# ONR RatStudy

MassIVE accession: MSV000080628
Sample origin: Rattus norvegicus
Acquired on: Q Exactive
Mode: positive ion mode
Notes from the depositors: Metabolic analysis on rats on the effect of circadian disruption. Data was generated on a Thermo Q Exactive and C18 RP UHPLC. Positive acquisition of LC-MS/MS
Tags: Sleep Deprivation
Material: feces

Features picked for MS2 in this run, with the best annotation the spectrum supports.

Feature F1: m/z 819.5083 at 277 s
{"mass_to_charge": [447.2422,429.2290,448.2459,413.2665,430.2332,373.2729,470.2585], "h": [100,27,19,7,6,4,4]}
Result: Unknown.

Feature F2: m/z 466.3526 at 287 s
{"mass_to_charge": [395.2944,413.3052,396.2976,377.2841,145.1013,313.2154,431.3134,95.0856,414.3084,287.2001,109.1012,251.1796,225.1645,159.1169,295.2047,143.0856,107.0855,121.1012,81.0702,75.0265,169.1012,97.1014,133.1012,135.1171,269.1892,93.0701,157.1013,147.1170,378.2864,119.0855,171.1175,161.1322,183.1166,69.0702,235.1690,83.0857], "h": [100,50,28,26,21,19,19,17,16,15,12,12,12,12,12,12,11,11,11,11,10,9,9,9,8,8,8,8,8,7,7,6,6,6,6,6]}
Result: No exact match. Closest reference: trihydroxycholestanoic acid, CC(CCCC(C)C1CCC2C3C(O)CC4CC(O)CCC4(C)C3CC(O)C12C)C(=O)O ([M+NH4]+ 468.3684), shifted by -2.0157 (-H2). (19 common, 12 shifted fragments) Likely C27H44O5, observed as [M+NH4]+. The scaffold is a hypothesis.
Fragment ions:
81.0702: C6H9+
93.0701: C7H9+
95.0856: C7H11+
97.1014: C7H13+
107.0855: C8H11+
109.1012: C8H13+
119.0855: C9H11+
121.1012: C9H13+
133.1012: C10H13+
135.1171: C10H15+
143.0856: C11H11+
145.1013: C11H13+
147.1170: C11H15+
157.1013: C12H13+
159.1169: C12H15+
161.1322: C12H17+
169.1012: C13H13+
171.1175: C13H15+
183.1166: C14H15+
225.1645: C17H21+
235.1690: C15H23O2+
251.1796: C19H23+
377.2841: C27H37O+
395.2944: C27H39O2+
413.3052: C27H41O3+
431.3134: C27H43O4+

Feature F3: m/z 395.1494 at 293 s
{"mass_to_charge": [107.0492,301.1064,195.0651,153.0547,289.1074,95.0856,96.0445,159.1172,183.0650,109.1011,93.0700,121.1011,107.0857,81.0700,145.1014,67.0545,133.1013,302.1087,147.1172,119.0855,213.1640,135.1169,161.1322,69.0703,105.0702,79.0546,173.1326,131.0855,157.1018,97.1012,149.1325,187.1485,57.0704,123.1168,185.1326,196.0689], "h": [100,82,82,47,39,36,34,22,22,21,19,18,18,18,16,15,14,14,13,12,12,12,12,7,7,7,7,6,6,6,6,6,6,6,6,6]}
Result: C23H23O6+; most likely C23H22O6 as [M+H]+. No structure assigned. Class: Diarylheptanoids.
Fragment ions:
57.0704: C4H9+
67.0545: C5H7+
69.0703: C5H9+
79.0546: C6H7+
81.0700: C6H9+
93.0700: C7H9+
95.0856: C7H11+
97.1012: C7H13+
105.0702: C8H9+
107.0492: C7H7O+
107.0857: C8H11+
109.1011: C8H13+
119.0855: C9H11+
121.1011: C9H13+
123.1168: C9H15+
131.0855: C10H11+
133.1013: C10H13+
135.1169: C10H15+
145.1014: C11H13+
147.1172: C11H15+
149.1325: C11H17+
153.0547: C8H9O3+
157.1018: C12H13+
159.1172: C12H15+
161.1322: C12H17+
173.1326: C13H17+
183.0650: C9H11O4+
185.1326: C14H17+
195.0651: C10H11O4+
289.1074: C16H17O5+
301.1064: C17H17O5+
Structure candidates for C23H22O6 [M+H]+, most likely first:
47% COc1cc(O)c(Cc2ccccc2O)c(O)c1C(=O)CCc1ccc(O)cc1
53% other

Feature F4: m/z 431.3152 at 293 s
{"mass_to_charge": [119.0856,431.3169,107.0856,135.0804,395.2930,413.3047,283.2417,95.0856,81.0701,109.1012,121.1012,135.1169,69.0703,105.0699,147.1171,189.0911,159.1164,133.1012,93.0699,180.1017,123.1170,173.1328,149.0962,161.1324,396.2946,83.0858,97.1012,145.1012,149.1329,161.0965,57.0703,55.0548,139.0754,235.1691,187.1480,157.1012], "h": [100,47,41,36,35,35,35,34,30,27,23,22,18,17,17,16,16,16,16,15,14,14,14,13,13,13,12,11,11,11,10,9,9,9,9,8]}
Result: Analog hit: Deoxycholic acid | CC(CCC(=O)O)C1CCC2C3CCC4CC(O)CCC4(C)C3CC(O)C12C | [M+H-H2O]+ | delta +56.0262 | +C3H4O. (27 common, 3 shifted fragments) Ion formula C27H43O4+. The formula is firmer than the structure.
Fragment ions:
55.0548: C4H7+
69.0703: C5H9+
81.0701: C6H9+
83.0858: C6H11+
93.0699: C7H9+
95.0856: C7H11+
105.0699: C8H9+
107.0856: C8H11+
109.1012: C8H13+
119.0856: C9H11+
121.1012: C9H13+
123.1170: C9H15+
133.1012: C10H13+
135.0804: C9H11O+
135.1169: C10H15+
145.1012: C11H13+
147.1171: C11H15+
149.0962: C10H13O+
149.1329: C11H17+
157.1012: C12H13+
159.1164: C12H15+
161.0965: C11H13O+
161.1324: C12H17+
173.1328: C13H17+
187.1480: C14H19+
395.2930: C27H39O2+
413.3047: C27H41O3+
431.3169: C27H43O4+ (precursor)

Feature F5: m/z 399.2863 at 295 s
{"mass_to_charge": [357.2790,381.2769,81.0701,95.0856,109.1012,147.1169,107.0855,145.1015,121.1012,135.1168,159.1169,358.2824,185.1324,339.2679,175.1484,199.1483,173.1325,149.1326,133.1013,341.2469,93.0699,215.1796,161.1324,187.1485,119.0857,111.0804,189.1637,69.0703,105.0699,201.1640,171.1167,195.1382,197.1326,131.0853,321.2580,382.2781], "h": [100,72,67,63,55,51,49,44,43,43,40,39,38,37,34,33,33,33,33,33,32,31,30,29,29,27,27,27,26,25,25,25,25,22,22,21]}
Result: Not annotated.

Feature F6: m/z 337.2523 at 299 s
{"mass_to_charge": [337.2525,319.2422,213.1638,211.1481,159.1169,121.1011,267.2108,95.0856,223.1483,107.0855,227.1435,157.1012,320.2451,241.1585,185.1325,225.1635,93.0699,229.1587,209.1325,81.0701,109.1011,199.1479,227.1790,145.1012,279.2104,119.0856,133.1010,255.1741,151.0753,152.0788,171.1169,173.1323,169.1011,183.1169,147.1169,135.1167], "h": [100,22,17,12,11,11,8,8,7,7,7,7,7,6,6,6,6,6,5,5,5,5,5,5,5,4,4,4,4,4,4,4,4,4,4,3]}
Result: The ion is C24H33O+.
Fragment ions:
81.0701: C6H9+
93.0699: C7H9+
95.0856: C7H11+
107.0855: C8H11+
109.1011: C8H13+
119.0856: C9H11+
121.1011: C9H13+
133.1010: C10H13+
135.1167: C10H15+
145.1012: C11H13+
147.1169: C11H15+
157.1012: C12H13+
159.1169: C12H15+
169.1011: C13H13+
171.1169: C13H15+
173.1323: C13H17+
183.1169: C14H15+
185.1325: C14H17+
199.1479: C15H19+
209.1325: C16H17+
211.1481: C16H19+
213.1638: C16H21+
223.1483: C17H19+
225.1635: C17H21+
227.1435: C16H19O+
227.1790: C17H23+
229.1587: C16H21O+
241.1585: C17H21O+
255.1741: C18H23O+
267.2108: C20H27+
279.2104: C21H27+
319.2422: C24H31+
337.2525: C24H33O+ (precursor)

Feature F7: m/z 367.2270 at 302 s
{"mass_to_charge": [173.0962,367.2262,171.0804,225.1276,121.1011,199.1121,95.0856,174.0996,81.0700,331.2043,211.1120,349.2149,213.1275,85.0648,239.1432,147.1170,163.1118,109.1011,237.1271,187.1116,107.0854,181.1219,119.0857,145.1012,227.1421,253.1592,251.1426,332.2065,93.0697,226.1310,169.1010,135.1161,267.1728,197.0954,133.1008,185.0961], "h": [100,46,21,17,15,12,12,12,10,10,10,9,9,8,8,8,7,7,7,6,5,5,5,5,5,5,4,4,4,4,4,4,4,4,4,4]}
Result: The ion is C24H31O3+. Class: Steroids and steroid derivatives.
Fragment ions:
81.0700: C6H9+
85.0648: C5H9O+
93.0697: C7H9+
95.0856: C7H11+
107.0854: C8H11+
109.1011: C8H13+
119.0857: C9H11+
121.1011: C9H13+
145.1012: C11H13+
147.1170: C11H15+
163.1118: C11H15O+
171.0804: C12H11O+
173.0962: C12H13O+
181.1219: C11H17O2+
187.1116: C13H15O+
199.1121: C14H15O+
211.1120: C15H15O+
213.1275: C15H17O+
225.1276: C16H17O+
227.1421: C16H19O+
237.1271: C17H17O+
239.1432: C17H19O+
251.1426: C18H19O+
253.1592: C18H21O+
331.2043: C24H27O+
349.2149: C24H29O2+
367.2262: C24H31O3+ (precursor)

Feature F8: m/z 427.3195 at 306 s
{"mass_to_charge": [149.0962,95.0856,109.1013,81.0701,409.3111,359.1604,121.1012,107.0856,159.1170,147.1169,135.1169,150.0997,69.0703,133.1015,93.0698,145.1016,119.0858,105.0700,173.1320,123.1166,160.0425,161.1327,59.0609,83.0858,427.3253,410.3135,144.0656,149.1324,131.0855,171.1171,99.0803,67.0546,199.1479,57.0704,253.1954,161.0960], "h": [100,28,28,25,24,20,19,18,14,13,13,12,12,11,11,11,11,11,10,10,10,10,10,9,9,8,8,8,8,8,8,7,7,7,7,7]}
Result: The ion is C28H43O3+.
Fragment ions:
57.0704: C4H9+
67.0546: C5H7+
69.0703: C5H9+
81.0701: C6H9+
83.0858: C6H11+
93.0698: C7H9+
95.0856: C7H11+
99.0803: C6H11O+
105.0700: C8H9+
107.0856: C8H11+
109.1013: C8H13+
119.0858: C9H11+
121.1012: C9H13+
123.1166: C9H15+
131.0855: C10H11+
133.1015: C10H13+
135.1169: C10H15+
145.1016: C11H13+
147.1169: C11H15+
149.0962: C10H13O+
149.1324: C11H17+
159.1170: C12H15+
161.0960: C11H13O+
161.1327: C12H17+
171.1171: C13H15+
173.1320: C13H17+
199.1479: C15H19+
253.1954: C19H25+
409.3111: C28H41O2+
427.3253: C28H43O3+ (precursor)

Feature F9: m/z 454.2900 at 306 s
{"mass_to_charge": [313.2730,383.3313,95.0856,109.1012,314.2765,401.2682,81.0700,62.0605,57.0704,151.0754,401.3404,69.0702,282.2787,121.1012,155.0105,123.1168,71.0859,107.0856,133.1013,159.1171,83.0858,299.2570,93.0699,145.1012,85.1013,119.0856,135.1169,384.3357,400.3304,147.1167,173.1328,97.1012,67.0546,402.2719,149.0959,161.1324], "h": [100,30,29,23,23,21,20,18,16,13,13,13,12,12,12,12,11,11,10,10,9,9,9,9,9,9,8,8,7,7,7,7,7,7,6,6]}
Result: C21H44NO7P, [M+H]+: LPE 16:0 or an isomer (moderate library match). Branching and the place of the chain on the backbone are not determined. Compound class: lysophosphatidylethanolamine.
Fragment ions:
57.0704: C4H9+
62.0605: C2H8NO+
67.0546: C5H7+
69.0702: C5H9+
71.0859: C5H11+
81.0700: C6H9+
83.0858: C6H11+
85.1013: C6H13+
93.0699: C7H9+
95.0856: C7H11+
97.1012: C7H13+
107.0856: C8H11+
109.1012: C8H13+
119.0856: C9H11+
121.1012: C9H13+
123.1168: C9H15+
133.1013: C10H13+
135.1169: C10H15+
145.1012: C11H13+
147.1167: C11H15+
155.0105: C3H8O5P+
159.1171: C12H15+
161.1324: C12H17+
173.1328: C13H17+
282.2787: C18H36NO+
313.2730: C19H37O3+

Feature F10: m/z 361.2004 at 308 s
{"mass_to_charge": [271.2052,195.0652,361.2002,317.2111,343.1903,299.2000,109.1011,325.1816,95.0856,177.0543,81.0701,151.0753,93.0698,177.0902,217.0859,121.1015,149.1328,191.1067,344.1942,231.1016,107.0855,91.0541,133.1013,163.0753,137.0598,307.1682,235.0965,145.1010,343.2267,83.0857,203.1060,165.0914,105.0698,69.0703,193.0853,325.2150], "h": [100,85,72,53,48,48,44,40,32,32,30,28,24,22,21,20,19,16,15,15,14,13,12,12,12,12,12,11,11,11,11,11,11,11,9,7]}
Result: The ion is C21H29O5+.
Fragment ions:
69.0703: C5H9+
81.0701: C6H9+
83.0857: C6H11+
91.0541: C7H7+
93.0698: C7H9+
95.0856: C7H11+
105.0698: C8H9+
107.0855: C8H11+
109.1011: C8H13+
121.1015: C9H13+
133.1013: C10H13+
137.0598: C8H9O2+
145.1010: C11H13+
149.1328: C11H17+
151.0753: C9H11O2+
163.0753: C10H11O2+
165.0914: C10H13O2+
177.0543: C10H9O3+
177.0902: C11H13O2+
191.1067: C12H15O2+
193.0853: C11H13O3+
195.0652: C10H11O4+
203.1060: C13H15O2+
217.0859: C13H13O3+
231.1016: C14H15O3+
235.0965: C13H15O4+
271.2052: C19H27O+
299.2000: C20H27O2+
307.1682: C21H23O2+
317.2111: C20H29O3+
325.1816: C21H25O3+
343.1903: C21H27O4+
361.2002: C21H29O5+ (precursor)

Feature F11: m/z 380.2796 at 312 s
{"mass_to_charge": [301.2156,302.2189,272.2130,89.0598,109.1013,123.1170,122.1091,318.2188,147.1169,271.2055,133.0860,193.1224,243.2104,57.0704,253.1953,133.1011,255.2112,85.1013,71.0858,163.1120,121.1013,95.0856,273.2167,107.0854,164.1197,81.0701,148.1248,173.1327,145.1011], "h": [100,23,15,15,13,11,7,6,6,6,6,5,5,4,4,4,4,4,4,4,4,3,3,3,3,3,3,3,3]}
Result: The ion is C22H38NO4+.
Fragment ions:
57.0704: C4H9+
109.1013: C8H13+
123.1170: C9H15+
133.1011: C10H13+
147.1169: C11H15+
193.1224: C12H17O2+
243.2104: C18H27+
253.1953: C19H25+
271.2055: C19H27O+
272.2130: C19H28O+•
301.2156: C20H29O2+

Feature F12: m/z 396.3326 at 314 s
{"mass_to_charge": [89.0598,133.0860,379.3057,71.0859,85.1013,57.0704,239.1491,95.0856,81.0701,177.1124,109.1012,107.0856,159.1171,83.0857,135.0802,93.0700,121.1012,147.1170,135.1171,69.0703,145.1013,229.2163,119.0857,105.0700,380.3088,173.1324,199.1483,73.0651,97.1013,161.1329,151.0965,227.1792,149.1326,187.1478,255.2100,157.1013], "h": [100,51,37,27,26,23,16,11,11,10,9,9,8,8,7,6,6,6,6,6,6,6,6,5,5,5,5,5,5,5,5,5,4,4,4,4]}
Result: C20H46NO6+; most likely C20H42O6 as [M+NH4]+. No structure assigned. Class: Organooxygen compounds.
Fragment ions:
57.0704: C4H9+
69.0703: C5H9+
71.0859: C5H11+
73.0651: C4H9O+
81.0701: C6H9+
83.0857: C6H11+
85.1013: C6H13+
89.0598: C4H9O2+
93.0700: C7H9+
95.0856: C7H11+
97.1013: C7H13+
105.0700: C8H9+
107.0856: C8H11+
109.1012: C8H13+
119.0857: C9H11+
121.1012: C9H13+
133.0860: C6H13O3+
135.0802: C9H11O+
135.1171: C10H15+
145.1013: C11H13+
147.1170: C11H15+
149.1326: C11H17+
151.0965: C6H15O4+
157.1013: C12H13+
159.1171: C12H15+
161.1329: C12H17+
173.1324: C13H17+
177.1124: C8H17O4+
187.1478: C14H19+
199.1483: C15H19+
239.1491: C10H23O6+
379.3057: C20H43O6+
Structure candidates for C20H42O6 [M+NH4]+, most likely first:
52% 2-[2-[2-[2-(2-decoxyethoxy)ethoxy]ethoxy]ethoxy]ethanol, CCCCCCCCCCOCCOCCOCCOCCOCCO
6% CCCCC(C)CCCCOCCOCCOCCOCCOCCO
5% CCCCCCC(C)CCOCCOCCOCCOCCOCCO
4% CC(C)CCCCCCCOCCOCCOCCOCCOCCO
4% CCCCCC(C)CCCOCCOCCOCCOCCOCCO
29% other

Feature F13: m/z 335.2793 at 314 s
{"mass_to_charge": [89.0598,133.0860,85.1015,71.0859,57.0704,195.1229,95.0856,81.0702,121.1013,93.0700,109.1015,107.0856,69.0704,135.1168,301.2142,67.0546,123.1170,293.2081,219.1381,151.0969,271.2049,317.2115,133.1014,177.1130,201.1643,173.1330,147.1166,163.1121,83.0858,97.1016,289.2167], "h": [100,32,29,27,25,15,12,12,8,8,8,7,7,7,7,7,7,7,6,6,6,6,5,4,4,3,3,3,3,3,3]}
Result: C18H39O5+; most likely C18H38O5 as [M+H]+. No structure assigned. Class: Organooxygen compounds.
Fragment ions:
57.0704: C4H9+
67.0546: C5H7+
69.0704: C5H9+
71.0859: C5H11+
81.0702: C6H9+
85.1015: C6H13+
93.0700: C7H9+
95.0856: C7H11+
107.0856: C8H11+
109.1015: C8H13+
121.1013: C9H13+
123.1170: C9H15+
133.1014: C10H13+
135.1168: C10H15+
151.0969: C6H15O4+
195.1229: C8H19O5+
Structure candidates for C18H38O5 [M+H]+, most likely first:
49% 2-[2-[2-(2-decoxyethoxy)ethoxy]ethoxy]ethanol, CCCCCCCCCCOCCOCCOCCOCCO
51% other

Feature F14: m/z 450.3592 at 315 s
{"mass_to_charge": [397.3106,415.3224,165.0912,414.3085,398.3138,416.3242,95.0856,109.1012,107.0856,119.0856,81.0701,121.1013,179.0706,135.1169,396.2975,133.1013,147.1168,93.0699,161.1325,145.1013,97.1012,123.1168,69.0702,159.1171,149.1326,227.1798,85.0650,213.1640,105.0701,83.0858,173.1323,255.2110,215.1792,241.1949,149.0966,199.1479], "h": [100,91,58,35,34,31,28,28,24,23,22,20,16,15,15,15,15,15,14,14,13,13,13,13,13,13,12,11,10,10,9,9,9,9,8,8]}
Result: C27H48NO4+; most likely C27H44O4 as [M+NH4]+. No structure assigned. Class: Steroids and steroid derivatives.
Fragment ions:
69.0702: C5H9+
81.0701: C6H9+
83.0858: C6H11+
85.0650: C5H9O+
93.0699: C7H9+
95.0856: C7H11+
97.1012: C7H13+
105.0701: C8H9+
107.0856: C8H11+
109.1012: C8H13+
119.0856: C9H11+
121.1013: C9H13+
123.1168: C9H15+
133.1013: C10H13+
135.1169: C10H15+
145.1013: C11H13+
147.1168: C11H15+
149.0966: C10H13O+
149.1326: C11H17+
159.1171: C12H15+
161.1325: C12H17+
165.0912: C10H13O2+
173.1323: C13H17+
179.0706: C10H11O3+
199.1479: C15H19+
213.1640: C16H21+
215.1792: C16H23+
227.1798: C17H23+
241.1949: C18H25+
397.3106: C27H41O2+
415.3224: C27H43O3+

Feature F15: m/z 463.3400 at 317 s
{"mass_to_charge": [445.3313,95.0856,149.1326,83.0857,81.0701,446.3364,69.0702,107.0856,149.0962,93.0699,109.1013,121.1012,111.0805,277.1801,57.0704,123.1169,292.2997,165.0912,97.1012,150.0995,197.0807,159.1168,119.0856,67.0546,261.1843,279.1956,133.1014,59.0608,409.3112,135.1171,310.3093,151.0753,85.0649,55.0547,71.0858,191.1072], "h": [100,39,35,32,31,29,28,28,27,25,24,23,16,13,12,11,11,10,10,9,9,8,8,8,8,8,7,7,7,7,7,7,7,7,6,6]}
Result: The ion is C28H47O5+.
Fragment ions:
55.0547: C4H7+
57.0704: C4H9+
67.0546: C5H7+
69.0702: C5H9+
71.0858: C5H11+
81.0701: C6H9+
83.0857: C6H11+
85.0649: C5H9O+
93.0699: C7H9+
95.0856: C7H11+
97.1012: C7H13+
107.0856: C8H11+
109.1013: C8H13+
111.0805: C7H11O+
119.0856: C9H11+
121.1012: C9H13+
123.1169: C9H15+
133.1014: C10H13+
135.1171: C10H15+
149.0962: C10H13O+
149.1326: C11H17+
151.0753: C9H11O2+
159.1168: C12H15+
165.0912: C10H13O2+
191.1072: C12H15O2+
197.0807: C10H13O4+
261.1843: C17H25O2+
277.1801: C17H25O3+
279.1956: C17H27O3+
409.3112: C28H41O2+
445.3313: C28H45O4+

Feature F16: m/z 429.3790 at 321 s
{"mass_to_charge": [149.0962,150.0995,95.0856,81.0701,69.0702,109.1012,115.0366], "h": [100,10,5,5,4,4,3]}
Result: No confident match or formula.

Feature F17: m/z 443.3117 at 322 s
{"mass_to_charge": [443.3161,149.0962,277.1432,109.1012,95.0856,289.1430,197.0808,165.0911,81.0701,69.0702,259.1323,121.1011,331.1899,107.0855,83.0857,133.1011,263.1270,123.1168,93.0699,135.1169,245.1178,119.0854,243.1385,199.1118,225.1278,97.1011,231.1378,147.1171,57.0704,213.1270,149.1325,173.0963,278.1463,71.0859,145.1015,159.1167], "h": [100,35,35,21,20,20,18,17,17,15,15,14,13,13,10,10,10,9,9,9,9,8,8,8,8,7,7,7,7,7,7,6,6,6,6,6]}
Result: The ion is C28H43O4+.
Fragment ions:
57.0704: C4H9+
69.0702: C5H9+
71.0859: C5H11+
81.0701: C6H9+
83.0857: C6H11+
93.0699: C7H9+
95.0856: C7H11+
97.1011: C7H13+
107.0855: C8H11+
109.1012: C8H13+
119.0854: C9H11+
121.1011: C9H13+
123.1168: C9H15+
133.1011: C10H13+
135.1169: C10H15+
145.1015: C11H13+
147.1171: C11H15+
149.0962: C10H13O+
149.1325: C11H17+
159.1167: C12H15+
165.0911: C10H13O2+
173.0963: C12H13O+
197.0808: C10H13O4+
199.1118: C14H15O+
213.1270: C15H17O+
225.1278: C16H17O+
231.1378: C15H19O2+
243.1385: C16H19O2+
245.1178: C15H17O3+
259.1323: C16H19O3+
263.1270: C15H19O4+
277.1432: C16H21O4+
289.1430: C17H21O4+
331.1899: C20H27O4+
443.3161: C28H43O4+ (precursor)

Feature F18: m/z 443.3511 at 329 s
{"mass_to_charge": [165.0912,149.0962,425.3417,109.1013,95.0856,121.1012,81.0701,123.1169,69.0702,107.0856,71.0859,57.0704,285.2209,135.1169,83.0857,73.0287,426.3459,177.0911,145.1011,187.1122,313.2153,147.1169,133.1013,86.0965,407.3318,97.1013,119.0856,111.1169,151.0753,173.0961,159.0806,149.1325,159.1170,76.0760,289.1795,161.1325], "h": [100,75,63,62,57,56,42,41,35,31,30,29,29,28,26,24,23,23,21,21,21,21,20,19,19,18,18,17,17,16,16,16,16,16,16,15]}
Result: Unassigned.
